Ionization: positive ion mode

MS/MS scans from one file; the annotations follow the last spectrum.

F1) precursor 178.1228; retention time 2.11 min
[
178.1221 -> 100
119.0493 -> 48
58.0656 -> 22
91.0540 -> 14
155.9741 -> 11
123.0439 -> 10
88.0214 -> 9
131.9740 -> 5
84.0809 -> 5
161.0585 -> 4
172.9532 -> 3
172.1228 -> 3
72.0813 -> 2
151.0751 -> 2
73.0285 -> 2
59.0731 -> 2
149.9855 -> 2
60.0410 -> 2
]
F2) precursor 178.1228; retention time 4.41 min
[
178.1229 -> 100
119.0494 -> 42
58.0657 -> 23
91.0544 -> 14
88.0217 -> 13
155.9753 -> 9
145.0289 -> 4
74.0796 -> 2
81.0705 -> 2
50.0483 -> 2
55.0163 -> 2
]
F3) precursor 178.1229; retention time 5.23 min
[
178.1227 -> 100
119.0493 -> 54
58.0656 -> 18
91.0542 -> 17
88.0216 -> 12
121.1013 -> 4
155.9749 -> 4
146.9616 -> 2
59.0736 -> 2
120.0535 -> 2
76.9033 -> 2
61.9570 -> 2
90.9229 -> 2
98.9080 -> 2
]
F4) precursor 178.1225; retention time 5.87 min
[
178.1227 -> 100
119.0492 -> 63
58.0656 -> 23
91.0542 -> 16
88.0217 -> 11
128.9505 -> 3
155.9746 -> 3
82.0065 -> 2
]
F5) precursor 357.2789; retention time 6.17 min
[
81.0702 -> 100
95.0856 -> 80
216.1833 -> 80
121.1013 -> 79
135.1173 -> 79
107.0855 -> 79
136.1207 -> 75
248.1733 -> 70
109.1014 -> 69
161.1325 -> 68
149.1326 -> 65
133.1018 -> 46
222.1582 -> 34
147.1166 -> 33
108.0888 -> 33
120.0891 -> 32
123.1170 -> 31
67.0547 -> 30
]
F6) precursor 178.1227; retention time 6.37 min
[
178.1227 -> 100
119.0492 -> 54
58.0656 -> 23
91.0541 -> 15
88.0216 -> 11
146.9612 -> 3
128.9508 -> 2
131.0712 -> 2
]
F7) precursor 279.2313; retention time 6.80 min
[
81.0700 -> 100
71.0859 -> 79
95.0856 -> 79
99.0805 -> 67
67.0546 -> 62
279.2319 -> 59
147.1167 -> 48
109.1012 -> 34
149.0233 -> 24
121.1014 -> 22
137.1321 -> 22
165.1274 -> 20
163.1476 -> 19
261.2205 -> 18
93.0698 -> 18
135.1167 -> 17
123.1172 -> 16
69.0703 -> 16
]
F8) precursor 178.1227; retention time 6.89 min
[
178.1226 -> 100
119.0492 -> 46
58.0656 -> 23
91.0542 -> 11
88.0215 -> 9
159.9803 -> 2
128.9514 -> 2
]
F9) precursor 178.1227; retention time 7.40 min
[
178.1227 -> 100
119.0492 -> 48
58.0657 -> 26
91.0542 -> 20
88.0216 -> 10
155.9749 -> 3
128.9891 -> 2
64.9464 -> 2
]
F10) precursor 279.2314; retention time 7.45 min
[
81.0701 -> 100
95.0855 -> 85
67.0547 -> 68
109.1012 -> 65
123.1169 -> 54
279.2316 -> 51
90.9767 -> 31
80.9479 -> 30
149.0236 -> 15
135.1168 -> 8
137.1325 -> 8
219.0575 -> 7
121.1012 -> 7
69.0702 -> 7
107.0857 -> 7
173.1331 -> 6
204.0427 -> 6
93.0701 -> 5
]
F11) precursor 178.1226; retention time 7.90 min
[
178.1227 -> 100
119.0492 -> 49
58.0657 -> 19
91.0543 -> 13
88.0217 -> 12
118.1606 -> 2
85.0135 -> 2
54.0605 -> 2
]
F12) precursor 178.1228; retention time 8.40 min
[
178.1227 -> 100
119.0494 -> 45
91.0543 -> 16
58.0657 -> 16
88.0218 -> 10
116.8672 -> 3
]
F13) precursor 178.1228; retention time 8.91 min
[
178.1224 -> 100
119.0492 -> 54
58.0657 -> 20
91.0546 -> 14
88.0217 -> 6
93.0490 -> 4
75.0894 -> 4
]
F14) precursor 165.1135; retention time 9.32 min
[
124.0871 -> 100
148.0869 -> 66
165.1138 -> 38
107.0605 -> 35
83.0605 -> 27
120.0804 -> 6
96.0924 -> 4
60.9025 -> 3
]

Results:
F1 (178.1228): The ion is C11H16NO+.
Peak assignments: m/z 58.0656 C3H8N+ (C8H8O lost); m/z 72.0813 C4H10N+ (C7H6O lost); m/z 84.0809 C5H10N+ (C6H6O lost); m/z 91.0540 C7H7+ (C4H9NO lost); m/z 119.0493 C8H7O+ (C3H9N lost); m/z 178.1221 C11H16NO+ precursor
Chance of each structure for C11H16NO [M]+: trimethyl(phenacyl)azanium, C[N+](C)(C)CC(=O)c1ccccc1: 0.23; (3-formylphenyl)methyl-trimethylazanium, C[N+](C)(C)Cc1cccc(C=O)c1: 0.18; (2-formylphenyl)methyl-trimethylazanium, C[N+](C)(C)Cc1ccccc1C=O: 0.17; (4-formylphenyl)methyl-trimethylazanium, C[N+](C)(C)Cc1ccc(C=O)cc1: 0.04; none of these: 0.38
F2 (178.1228): The ion is C11H16NO+.
Peak assignments: m/z 58.0657 C3H8N+ (C8H8O lost); m/z 81.0705 C6H9+ (C5H7NO lost); m/z 91.0544 C7H7+ (C4H9NO lost); m/z 119.0494 C8H7O+ (C3H9N lost); m/z 178.1229 C11H16NO+ precursor
Chance of each structure for C11H16NO [M]+: (3-formylphenyl)methyl-trimethylazanium, C[N+](C)(C)Cc1cccc(C=O)c1: 0.34; (2-formylphenyl)methyl-trimethylazanium, C[N+](C)(C)Cc1ccccc1C=O: 0.27; trimethyl(phenacyl)azanium, C[N+](C)(C)CC(=O)c1ccccc1: 0.16; (4-formylphenyl)methyl-trimethylazanium, C[N+](C)(C)Cc1ccc(C=O)cc1: 0.04; none of these: 0.19
F3 (178.1229): The ion is C11H16NO+.
Peak assignments: m/z 58.0656 C3H8N+ (C8H8O lost); m/z 91.0542 C7H7+ (C4H9NO lost); m/z 119.0493 C8H7O+ (C3H9N lost); m/z 121.1013 C9H13+ (C2H3NO lost); m/z 178.1227 C11H16NO+ precursor
Chance of each structure for C11H16NO [M]+: (3-formylphenyl)methyl-trimethylazanium, C[N+](C)(C)Cc1cccc(C=O)c1: 0.34; (2-formylphenyl)methyl-trimethylazanium, C[N+](C)(C)Cc1ccccc1C=O: 0.27; trimethyl(phenacyl)azanium, C[N+](C)(C)CC(=O)c1ccccc1: 0.16; (4-formylphenyl)methyl-trimethylazanium, C[N+](C)(C)Cc1ccc(C=O)cc1: 0.04; none of these: 0.19
F4 (178.1225): The ion is C11H16NO+.
Peak assignments: m/z 58.0656 C3H8N+ (C8H8O lost); m/z 91.0542 C7H7+ (C4H9NO lost); m/z 119.0492 C8H7O+ (C3H9N lost); m/z 178.1227 C11H16NO+ precursor
Chance of each structure for C11H16NO [M]+: (3-formylphenyl)methyl-trimethylazanium, C[N+](C)(C)Cc1cccc(C=O)c1: 0.34; (2-formylphenyl)methyl-trimethylazanium, C[N+](C)(C)Cc1ccccc1C=O: 0.27; trimethyl(phenacyl)azanium, C[N+](C)(C)CC(=O)c1ccccc1: 0.16; (4-formylphenyl)methyl-trimethylazanium, C[N+](C)(C)Cc1ccc(C=O)cc1: 0.04; none of these: 0.19
F5 (357.2789): The ion is C24H37O2+.
Peak assignments: m/z 67.0547 C5H7+; m/z 81.0702 C6H9+; m/z 95.0856 C7H11+; m/z 107.0855 C8H11+; m/z 109.1014 C8H13+; m/z 121.1013 C9H13+; m/z 123.1170 C9H15+; m/z 133.1018 C10H13+; m/z 135.1173 C10H15+; m/z 147.1166 C11H15+; m/z 149.1326 C11H17+; m/z 161.1325 C12H17+ (C12H20O2 lost)
F6 (178.1227): The ion is C11H16NO+.
Peak assignments: m/z 58.0656 C3H8N+ (C8H8O lost); m/z 91.0541 C7H7+ (C4H9NO lost); m/z 119.0492 C8H7O+ (C3H9N lost); m/z 178.1227 C11H16NO+ precursor
Chance of each structure for C11H16NO [M]+: (3-formylphenyl)methyl-trimethylazanium, C[N+](C)(C)Cc1cccc(C=O)c1: 0.34; (2-formylphenyl)methyl-trimethylazanium, C[N+](C)(C)Cc1ccccc1C=O: 0.27; trimethyl(phenacyl)azanium, C[N+](C)(C)CC(=O)c1ccccc1: 0.16; (4-formylphenyl)methyl-trimethylazanium, C[N+](C)(C)Cc1ccc(C=O)cc1: 0.04; none of these: 0.19
F7 (279.2313): The ion is C18H31O2+. Possibly formed in the source.
Peak assignments: m/z 67.0546 C5H7+; m/z 69.0703 C5H9+; m/z 71.0859 C5H11+; m/z 81.0700 C6H9+ (C12H22O2 lost); m/z 93.0698 C7H9+ (C11H22O2 lost); m/z 95.0856 C7H11+ (C11H20O2 lost); m/z 99.0805 C6H11O+ (C12H20O lost); m/z 109.1012 C8H13+ (C10H18O2 lost); m/z 121.1014 C9H13+ (C9H18O2 lost); m/z 123.1172 C9H15+ (C9H16O2 lost); m/z 135.1167 C10H15+ (C8H16O2 lost); m/z 137.1321 C10H17+ (C8H14O2 lost); m/z 147.1167 C11H15+ (C7H16O2 lost); m/z 163.1476 C12H19+ (C6H12O2 lost); m/z 165.1274 C11H17O+ (C7H14O lost); m/z 261.2205 C18H29O+ (H2O lost); m/z 279.2319 C18H31O2+ precursor
F8 (178.1227): The ion is C11H16NO+.
Peak assignments: m/z 58.0656 C3H8N+ (C8H8O lost); m/z 91.0542 C7H7+ (C4H9NO lost); m/z 119.0492 C8H7O+ (C3H9N lost); m/z 178.1226 C11H16NO+ precursor
Chance of each structure for C11H16NO [M]+: (3-formylphenyl)methyl-trimethylazanium, C[N+](C)(C)Cc1cccc(C=O)c1: 0.34; (2-formylphenyl)methyl-trimethylazanium, C[N+](C)(C)Cc1ccccc1C=O: 0.27; trimethyl(phenacyl)azanium, C[N+](C)(C)CC(=O)c1ccccc1: 0.16; (4-formylphenyl)methyl-trimethylazanium, C[N+](C)(C)Cc1ccc(C=O)cc1: 0.04; none of these: 0.19
F9 (178.1227): The ion is C11H16NO+.
Peak assignments: m/z 58.0657 C3H8N+ (C8H8O lost); m/z 91.0542 C7H7+ (C4H9NO lost); m/z 119.0492 C8H7O+ (C3H9N lost); m/z 178.1227 C11H16NO+ precursor
Chance of each structure for C11H16NO [M]+: (3-formylphenyl)methyl-trimethylazanium, C[N+](C)(C)Cc1cccc(C=O)c1: 0.34; (2-formylphenyl)methyl-trimethylazanium, C[N+](C)(C)Cc1ccccc1C=O: 0.27; trimethyl(phenacyl)azanium, C[N+](C)(C)CC(=O)c1ccccc1: 0.16; (4-formylphenyl)methyl-trimethylazanium, C[N+](C)(C)Cc1ccc(C=O)cc1: 0.04; none of these: 0.19
F10 (279.2314): The ion is C18H31O2+.
Peak assignments: m/z 67.0547 C5H7+; m/z 69.0702 C5H9+; m/z 81.0701 C6H9+ (C12H22O2 lost); m/z 93.0701 C7H9+ (C11H22O2 lost); m/z 95.0855 C7H11+ (C11H20O2 lost); m/z 107.0857 C8H11+ (C10H20O2 lost); m/z 109.1012 C8H13+ (C10H18O2 lost); m/z 121.1012 C9H13+ (C9H18O2 lost); m/z 123.1169 C9H15+ (C9H16O2 lost); m/z 135.1168 C10H15+ (C8H16O2 lost); m/z 137.1325 C10H17+ (C8H14O2 lost); m/z 279.2316 C18H31O2+ precursor
F11 (178.1226): The ion is C11H16NO+.
Peak assignments: m/z 58.0657 C3H8N+ (C8H8O lost); m/z 91.0543 C7H7+ (C4H9NO lost); m/z 119.0492 C8H7O+ (C3H9N lost); m/z 178.1227 C11H16NO+ precursor
Chance of each structure for C11H16NO [M]+: (3-formylphenyl)methyl-trimethylazanium, C[N+](C)(C)Cc1cccc(C=O)c1: 0.34; (2-formylphenyl)methyl-trimethylazanium, C[N+](C)(C)Cc1ccccc1C=O: 0.27; trimethyl(phenacyl)azanium, C[N+](C)(C)CC(=O)c1ccccc1: 0.16; (4-formylphenyl)methyl-trimethylazanium, C[N+](C)(C)Cc1ccc(C=O)cc1: 0.04; none of these: 0.19
F12 (178.1228): The ion is C11H16NO+. Likely class: Benzene and substituted derivatives.
Peak assignments: m/z 58.0657 C3H8N+ (C8H8O lost); m/z 91.0543 C7H7+ (C4H9NO lost); m/z 119.0494 C8H7O+ (C3H9N lost); m/z 178.1227 C11H16NO+ precursor
Chance of each structure for C11H16NO [M]+: (3-formylphenyl)methyl-trimethylazanium, C[N+](C)(C)Cc1cccc(C=O)c1: 0.34; (2-formylphenyl)methyl-trimethylazanium, C[N+](C)(C)Cc1ccccc1C=O: 0.27; trimethyl(phenacyl)azanium, C[N+](C)(C)CC(=O)c1ccccc1: 0.16; (4-formylphenyl)methyl-trimethylazanium, C[N+](C)(C)Cc1ccc(C=O)cc1: 0.04; none of these: 0.19
F13 (178.1228): The ion is C11H16NO+. Likely class: Benzene and substituted derivatives.
Peak assignments: m/z 58.0657 C3H8N+ (C8H8O lost); m/z 91.0546 C7H7+ (C4H9NO lost); m/z 119.0492 C8H7O+ (C3H9N lost); m/z 178.1224 C11H16NO+ precursor
Chance of each structure for C11H16NO [M]+: (3-formylphenyl)methyl-trimethylazanium, C[N+](C)(C)Cc1cccc(C=O)c1: 0.34; (2-formylphenyl)methyl-trimethylazanium, C[N+](C)(C)Cc1ccccc1C=O: 0.27; trimethyl(phenacyl)azanium, C[N+](C)(C)CC(=O)c1ccccc1: 0.16; (4-formylphenyl)methyl-trimethylazanium, C[N+](C)(C)Cc1ccc(C=O)cc1: 0.04; none of these: 0.19
F14 (165.1135): The ion is C8H13N4+.
Peak assignments: m/z 83.0605 C4H7N2+ (C4H6N2 lost); m/z 107.0605 C6H7N2+ (C2H6N2 lost); m/z 124.0871 C6H10N3+ (C2H3N lost); m/z 148.0869 C8H10N3+ (NH3 lost); m/z 165.1138 C8H13N4+ precursor
